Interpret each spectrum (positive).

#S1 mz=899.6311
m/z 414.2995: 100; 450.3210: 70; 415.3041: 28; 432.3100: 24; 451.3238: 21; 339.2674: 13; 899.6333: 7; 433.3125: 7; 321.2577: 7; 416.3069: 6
Ion formula C52H87N2O10+; adduct and structure open. Likely class: Steroids and steroid derivatives. RT = 4.7 min.
Peaks: 339.2674 = C24H35O+ | 414.2995 = C26H40NO3+ | 432.3100 = C26H42NO4+ | 899.6333 = C52H87N2O10+ precursor

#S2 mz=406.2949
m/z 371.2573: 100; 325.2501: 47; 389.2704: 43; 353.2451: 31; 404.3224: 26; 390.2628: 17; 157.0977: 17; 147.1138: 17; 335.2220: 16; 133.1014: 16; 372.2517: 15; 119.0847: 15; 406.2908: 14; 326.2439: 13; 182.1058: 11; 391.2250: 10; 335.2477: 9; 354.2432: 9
Ion formula C24H40NO4+; adduct and structure open. Likely class: Steroids and steroid derivatives. RT = 5.0 min.
Structure candidates for C24H36O4 [M+NH4]+, most likely first: 25% 3,12-Diketocholanic acid, CC(CCC(=O)O)C1CCC2C3CCC4CC(=O)CCC4(C)C3CC(=O)C12C | 5% 3,7-Diketocholanic acid, CC(CCC(=O)O)C1CCC2C3C(=O)CC4CC(=O)CCC4(C)C3CCC12C | 70% none of these
Peaks: 119.0847 = C9H11+ | 133.1014 = C10H13+ | 325.2501 = C23H33O+ loss of CH7NO3 | 353.2451 = C24H33O2+ loss of 2 H2O + NH3 | 371.2573 = C24H35O3+ loss of H2O + NH3 | 372.2517 = C23H34NO3+ loss of CH6O | 390.2628 = C23H36NO4+ loss of CH4 | 406.2908 = C24H40NO4+ precursor

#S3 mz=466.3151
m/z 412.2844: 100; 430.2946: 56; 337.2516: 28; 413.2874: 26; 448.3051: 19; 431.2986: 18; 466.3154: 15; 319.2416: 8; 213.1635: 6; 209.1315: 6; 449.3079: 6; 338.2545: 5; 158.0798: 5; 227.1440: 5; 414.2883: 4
[M+H]+, C26H43NO6, CC(CCC(=O)NCC(=O)O)C1CCC2C3C(O)CC4CC(O)CCC4(C)C3CC(O)C12C, glycocholic acid [level 2]. Belongs to Steroids and steroid derivatives. RT = 4.1 min.
Peaks: 158.0798 = C7H12NO3+ (*C(C)CCC(=O)NCC(=O)O) | 209.1315 = C16H17+ | 213.1635 = C16H21+ | 319.2416 = C24H31+ | 337.2516 = C24H33O+ | 430.2946 = C26H40NO4+ loss of 2 H2O | 448.3051 = C26H42NO5+ loss of H2O | 466.3154 = C26H44NO6+ precursor

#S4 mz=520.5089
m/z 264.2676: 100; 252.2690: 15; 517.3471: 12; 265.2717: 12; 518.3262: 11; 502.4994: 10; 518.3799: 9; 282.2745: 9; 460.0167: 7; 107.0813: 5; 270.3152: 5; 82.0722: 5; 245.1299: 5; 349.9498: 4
Ion formula C34H66NO2+; adduct and structure open. Likely class: Sphingolipids. RT = 9.9 min.
Peaks: 264.2676 = C18H34N+ | 270.3152 = C18H40N+

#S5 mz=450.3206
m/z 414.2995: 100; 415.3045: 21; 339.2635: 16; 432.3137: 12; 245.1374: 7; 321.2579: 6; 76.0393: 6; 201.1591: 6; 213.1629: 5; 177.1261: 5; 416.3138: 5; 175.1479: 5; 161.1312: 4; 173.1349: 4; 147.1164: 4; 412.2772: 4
[M+H]+ of C26H43NO5. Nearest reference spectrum Glycoursodeoxycholic acid, CC(CCC(=O)NCC(=O)O)C1CCC2C3C(O)CC4CC(O)CCC4(C)C3CCC12C; the fit is partial, so an isomer is as likely. Alternative with the same formula: glycodeoxycholic acid (CC(CCC(=O)NCC(=O)O)C1CCC2C3CCC4CC(O)CCC4(C)C3CC(O)C12C). Class: Lipids and lipid-like molecules / Steroids and steroid derivatives. RT = 4.1 min.
Peaks: 147.1164 = C11H15+ | 161.1312 = C12H17+ | 175.1479 = C13H19+ | 177.1261 = C12H17O+ | 213.1629 = C16H21+ | 414.2995 = C26H40NO3+ loss of 2 H2O

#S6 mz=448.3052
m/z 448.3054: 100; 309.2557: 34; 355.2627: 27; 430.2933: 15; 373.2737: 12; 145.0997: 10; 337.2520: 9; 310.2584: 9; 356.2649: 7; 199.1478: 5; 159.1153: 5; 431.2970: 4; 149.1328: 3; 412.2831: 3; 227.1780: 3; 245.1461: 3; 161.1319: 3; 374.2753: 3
Ion C26H42NO5+, likely [M+H]+ of C26H41NO5; structure open. Likely class: Steroids and steroid derivatives. RT = 4.4 min.
Structure candidates for C26H41NO5 [M+H]+, most likely first: 15% CC(CCC(=O)NCC(=O)O)C1CCC2C3CCC4CC(O)CCC4(C)C3CC(=O)C12C (in silico) | 3% 7-oxo-glycolithocholate, CC(CCC(=O)NCC(=O)O)C1CCC2C3C(=O)CC4CC(O)CCC4(C)C3CCC12C | 82% none of these
Peaks: 145.0997 = C11H13+ | 159.1153 = C12H15+ | 161.1319 = C12H17+ | 199.1478 = C15H19+ | 227.1780 = C17H23+ | 309.2557 = C23H33+ | 337.2520 = C24H33O+ | 355.2627 = C24H35O2+ loss of C2H7NO3 | 412.2831 = C26H38NO3+ loss of 2 H2O | 430.2933 = C26H40NO4+ loss of H2O | 448.3054 = C26H42NO5+ precursor

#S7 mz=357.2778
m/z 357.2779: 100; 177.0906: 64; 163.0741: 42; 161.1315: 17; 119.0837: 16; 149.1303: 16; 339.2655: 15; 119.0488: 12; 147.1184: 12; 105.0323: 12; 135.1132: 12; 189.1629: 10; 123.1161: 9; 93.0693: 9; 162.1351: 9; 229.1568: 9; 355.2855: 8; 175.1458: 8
Ion formula C24H37O2+; adduct and structure open. RT = 6.3 min.
Peaks: 93.0693 = C7H9+ | 105.0323 = C7H5O+ | 119.0488 = C8H7O+ | 123.1161 = C9H15+ | 161.1315 = C12H17+ | 163.0741 = C10H11O2+ | 177.0906 = C11H13O2+ | 189.1629 = C14H21+ | 229.1568 = C16H21O+ | 339.2655 = C24H35O+ loss of H2O | 357.2779 = C24H37O2+ precursor

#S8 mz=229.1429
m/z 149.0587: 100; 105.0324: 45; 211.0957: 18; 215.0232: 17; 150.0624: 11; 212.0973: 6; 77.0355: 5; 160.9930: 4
Ion formula C12H21O4+; adduct and structure open. This ion alone may not settle the call. RT = 3.2 min.
Peaks: 105.0324 = C7H5O+ | 149.0587 = C9H9O2+ loss of C3H12O2

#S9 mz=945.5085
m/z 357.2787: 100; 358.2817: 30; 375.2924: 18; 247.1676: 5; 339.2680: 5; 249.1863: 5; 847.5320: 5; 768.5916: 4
Ion formula C48H81O14S2+; adduct and structure open. Likely class: Steroids and steroid derivatives. RT = 4.5 min.
Structure candidates for C24H40O7S [2M+H]+, most likely first: 13% Ursodeoxycholic acid 3-sulfate, CC(CCC(=O)O)C1CCC2C3C(O)CC4CC(OS(=O)(=O)O)CCC4(C)C3CCC12C | 12% CC(CCC(=O)O)C1CCC2C3CCC4CC(OS(=O)(=O)O)CCC4(C)C3CC(O)C12C | 6% deoxycholic acid 12-sulfate, CC(CCC(=O)O)C1CCC2C3CCC4CC(O)CCC4(C)C3CC(OS(=O)(=O)O)C12C | 4% Chenodeoxycholic acid sulfate, CC(CCC(=O)O)C1CCC2C3C(OS(=O)(=O)O)CC4CC(O)CCC4(C)C3CCC12C | 65% none of these
Peaks: 247.1676 = C16H23O2+ | 249.1863 = C13H29O2S+ | 357.2787 = C21H41O2S+ | 847.5320 = C48H79O10S+ loss of H2O4S

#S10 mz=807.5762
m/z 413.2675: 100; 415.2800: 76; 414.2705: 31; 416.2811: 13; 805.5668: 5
Ion formula C48H80NaO8+; adduct and structure open. Likely class: Steroids and steroid derivatives. RT = 4.9 min.
Peaks: 413.2675 = C26H37O4+ | 415.2800 = C24H40NaO4+

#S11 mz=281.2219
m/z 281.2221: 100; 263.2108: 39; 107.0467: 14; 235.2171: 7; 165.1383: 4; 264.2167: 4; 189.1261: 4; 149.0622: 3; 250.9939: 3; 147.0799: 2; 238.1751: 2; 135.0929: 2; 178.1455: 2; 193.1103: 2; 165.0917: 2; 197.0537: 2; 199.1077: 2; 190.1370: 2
Ion formula C16H29N2O2+; adduct and structure open. RT = 3.5 min.
Peaks: 147.0799 = C10H11O+ | 165.1383 = C10H17N2+ | 189.1261 = C13H17O+ loss of C3H12N2O | 263.2108 = C16H27N2O+ loss of H2O | 281.2221 = C16H29N2O2+ precursor

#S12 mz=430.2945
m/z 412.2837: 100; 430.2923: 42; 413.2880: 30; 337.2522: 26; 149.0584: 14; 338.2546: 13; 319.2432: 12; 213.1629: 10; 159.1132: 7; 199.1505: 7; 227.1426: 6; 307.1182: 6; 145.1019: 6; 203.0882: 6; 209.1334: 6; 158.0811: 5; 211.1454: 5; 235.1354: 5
Ion formula C26H40NO4+; adduct and structure open. This ion alone may not settle the call. RT = 4.1 min.
Peaks: 149.0584 = C9H9O2+ | 158.0811 = C7H12NO3+ | 213.1629 = C16H21+ | 227.1426 = C16H19O+ | 337.2522 = C24H33O+ loss of C2H7NO3 | 412.2837 = C26H38NO3+ loss of H2O | 430.2923 = C26H40NO4+ precursor

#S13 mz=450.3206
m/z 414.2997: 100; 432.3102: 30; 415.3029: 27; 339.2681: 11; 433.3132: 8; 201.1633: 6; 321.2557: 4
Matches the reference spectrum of Glycoursodeoxycholic acid. Formula C26H43NO5, ion [M+H]+, structure CC(CCC(=O)NCC(=O)O)C1CCC2C3C(O)CC4CC(O)CCC4(C)C3CCC12C. Stereochemistry is not determined. Class: Lipids and lipid-like molecules > Steroids and steroid derivatives. RT = 4.6 min.
Peaks: 201.1633 = C15H21+ | 321.2557 = C24H33+ | 414.2997 = C26H40NO3+ loss of 2 H2O | 432.3102 = C26H42NO4+ loss of H2O

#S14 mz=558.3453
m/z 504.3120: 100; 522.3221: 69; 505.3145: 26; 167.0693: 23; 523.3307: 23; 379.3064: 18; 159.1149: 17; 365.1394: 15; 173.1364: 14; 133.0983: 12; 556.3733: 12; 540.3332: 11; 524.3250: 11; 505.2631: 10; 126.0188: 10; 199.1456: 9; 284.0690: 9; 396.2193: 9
Ion formula C29H52NO7S+; adduct and structure open. RT = 4.4 min.
Structure candidates for C29H51NO7S [M+H]+, most likely first: 15% CC(CCCC(C)C1CCC2C3C(O)CC4CC(O)CCC4(C)C3CC(O)C12C)C(=O)NCCS(=O)(=O)O | 4% CC(CCCC(C)C1CCC2C3C(O)CC4CC(O)CC(O)C4(C)C3CCC12C)C(=O)NCCS(=O)(=O)O | 4% CC(C)C(CS(=O)(=O)O)NC(=O)CCC(C)C1CCC2C3C(O)CC4CC(O)CCC4(C)C3CC(O)C12C | 77% none of these
Peaks: 126.0188 = C5H4NO3+ | 167.0693 = C9H11O3+ | 379.3064 = C23H41NO3+• | 396.2193 = C21H34NO4S+ | 504.3120 = C29H46NO4S+ loss of 3 H2O | 522.3221 = C29H48NO5S+ loss of 2 H2O | 523.3307 = C29H49NO5S+• | 540.3332 = C29H50NO6S+ loss of H2O

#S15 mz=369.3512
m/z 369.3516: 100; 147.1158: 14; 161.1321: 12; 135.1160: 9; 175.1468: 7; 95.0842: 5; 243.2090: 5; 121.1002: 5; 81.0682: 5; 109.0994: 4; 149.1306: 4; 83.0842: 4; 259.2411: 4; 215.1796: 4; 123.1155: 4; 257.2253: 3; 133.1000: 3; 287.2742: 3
Ion formula C27H45+; adduct and structure open. Likely class: Steroids and steroid derivatives. RT = 9.6 min.
Peaks: 83.0842 = C6H11+ | 95.0842 = C7H11+ | 121.1002 = C9H13+ | 123.1155 = C9H15+ | 133.1000 = C10H13+ | 135.1160 = C10H15+ | 147.1158 = C11H15+ | 161.1321 = C12H17+ | 175.1468 = C13H19+ | 243.2090 = C18H27+ | 257.2253 = C19H29+ | 259.2411 = C19H31+ | 369.3516 = C27H45+ precursor

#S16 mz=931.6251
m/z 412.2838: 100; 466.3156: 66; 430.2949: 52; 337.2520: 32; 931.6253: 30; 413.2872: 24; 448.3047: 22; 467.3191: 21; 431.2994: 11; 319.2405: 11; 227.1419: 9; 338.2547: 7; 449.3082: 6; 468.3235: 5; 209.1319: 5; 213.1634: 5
Ion formula C52H87N2O12+; adduct and structure open. Likely class: Steroids and steroid derivatives. RT = 4.1 min.
Peaks: 209.1319 = C16H17+ | 213.1634 = C16H21+ | 227.1419 = C16H19O+ | 319.2405 = C24H31+ | 337.2520 = C24H33O+ | 412.2838 = C26H38NO3+ | 430.2949 = C29H38N2O+• | 448.3047 = C26H42NO5+ | 466.3156 = C26H44NO6+ | 931.6253 = C52H87N2O12+ precursor

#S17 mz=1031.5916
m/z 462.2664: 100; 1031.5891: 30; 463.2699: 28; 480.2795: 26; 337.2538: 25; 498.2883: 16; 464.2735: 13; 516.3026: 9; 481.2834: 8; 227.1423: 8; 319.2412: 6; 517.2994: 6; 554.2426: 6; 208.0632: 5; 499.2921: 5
Ion formula C52H91N2O14S2+; adduct and structure open. Likely class: Steroids and steroid derivatives. RT = 3.8 min.
Structure candidates for C26H45NO7S [2M+H]+, most likely first: 30% Taurocholic acid, CC(CCC(=O)NCCS(=O)(=O)O)C1CCC2C3C(O)CC4CC(O)CCC4(C)C3CC(O)C12C | 3% CC1CC(O)CC2CC(O)C3C(CC(O)C4(C)C(C(C)CCC(=O)NCCS(=O)(=O)O)CCC34)C12 | 67% none of these
Peaks: 208.0632 = C7H14NO4S+ | 227.1423 = C16H19O+ | 319.2412 = C24H31+ | 337.2538 = C21H37OS+ | 1031.5891 = C52H91N2O14S2+ precursor

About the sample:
Species: Homo sapiens
Mass spectrometer: maXis
This injection: material: feces
Project: Danone fermentation study
Accession: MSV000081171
